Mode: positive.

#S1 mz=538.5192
56.050 5 C3H6N+
57.071 3
67.055 5 C5H7+
69.071 3
79.055 4 C6H7+
81.070 4 C6H9+
82.066 19 C5H8N+
93.070 3
95.086 4 C7H11+
96.081 5 C6H10N+
252.268 7
264.268 100 C18H34N+
265.272 17
282.279 12 C18H36NO+
502.499 3
520.508 10 C34H66NO2+ loss of H2O
521.512 5
522.523 4
Identity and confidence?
Level 3: Cer 18:1;O2/16:0 | C34H67NO3 | [M+H]+. Retention time: 4.4 min.

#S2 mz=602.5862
55.055 8 C4H7+
56.050 6 C3H6N+
57.071 6 C4H9+
67.055 14 C5H7+
69.070 6 C5H9+
79.055 7 C6H7+
81.070 16 C6H9+
82.066 23 C5H8N+
93.070 7 C7H9+
95.086 13 C7H11+
96.081 5 C6H10N+
109.101 5 C8H13+
250.252 8 C17H32N+
262.252 100 C18H32N+
263.256 16
264.268 15 C18H34N+
280.263 11 C18H34NO+
602.591 8 precursor
Which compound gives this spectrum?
Ion formula C40H76NO2+; adduct and structure open. Retention time: 4.4 min.

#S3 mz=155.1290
69.045 29 C3H5N2+ loss of C4H10N2
70.066 33 C4H8N+ loss of C3H7N3
72.045 23
72.081 19 C4H10N+ loss of C3H5N3
83.050 26
85.077 19 C4H9N2+ loss of C3H6N2
95.061 37 C5H7N2+ loss of C2H8N2
97.076 19 C5H9N2+ loss of C2H6N2
98.048 23
110.072 48 C5H8N3+ loss of C2H7N
111.092 34 C6H11N2+ loss of CH4N2
112.087 100 C5H10N3+ loss of C2H5N
114.066 18
114.103 26 C5H12N3+ loss of C2H3N
136.087 29
153.113 38
153.139 28
155.129 40 precursor
Best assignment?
Ion formula C7H15N4+; adduct and structure open. Retention time: 4.4 min.

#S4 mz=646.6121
56.050 7 C3H6N+
67.055 10 C5H7+
69.071 5 C5H9+
79.055 7 C6H7+
81.070 9 C6H9+
82.066 26 C5H8N+
93.070 7 C7H9+
95.086 8 C7H11+
96.081 6 C6H10N+
184.073 9
252.268 7 C17H34N+
262.253 38 C18H32N+
263.256 8
264.268 100 C18H34N+
265.272 16
282.279 8 C18H36NO+
628.603 10 C42H78NO2+ loss of H2O
629.605 5
What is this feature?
ceramide; Cer 42:3;O2; C42H79NO3; [M+H]+. Retention time: 4.4 min.

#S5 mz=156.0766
55.055 41 C4H7+
67.055 50 C5H7+ loss of CH3N3O2
69.045 80 C3H5N2+ loss of C3H5NO2
69.070 41 C5H9+ loss of CHN3O2
70.066 59 C4H8N+ loss of C2H2N2O2
72.045 53 C3H6NO+ loss of C3H4N2O
72.081 58 C4H10N+ loss of C2N2O2
95.086 50
97.076 52 C5H9N2+ loss of CHNO2
98.048 80
110.071 93 C5H8N3+ loss of CH2O2
111.092 43
112.087 100 C5H10N3+ loss of CO2
114.066 64 C4H8N3O+ loss of C2H2O
114.103 78
115.964 45
139.074 73 C6H9N3O+•
154.097 49
Annotation?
Ion formula C6H10N3O2+; adduct and structure open. Retention time: 4.4 min.
Candidates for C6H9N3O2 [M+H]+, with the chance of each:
- histidine, NC(Cc1c[nH]cn1)C(=O)O, p=12%
- something else, p=88%

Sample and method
Organism or sample type: Mus musculus
Acquired on: Q Exactive
Study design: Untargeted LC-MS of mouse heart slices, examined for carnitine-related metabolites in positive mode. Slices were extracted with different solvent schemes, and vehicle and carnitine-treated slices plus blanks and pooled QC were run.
Run details: method: C8 column, positive mode, Q Exactive; latitude and longitude as deposited: 35.19 N, 97.44 W; extract: methanol-water (1:1); material: heart slices
Dataset: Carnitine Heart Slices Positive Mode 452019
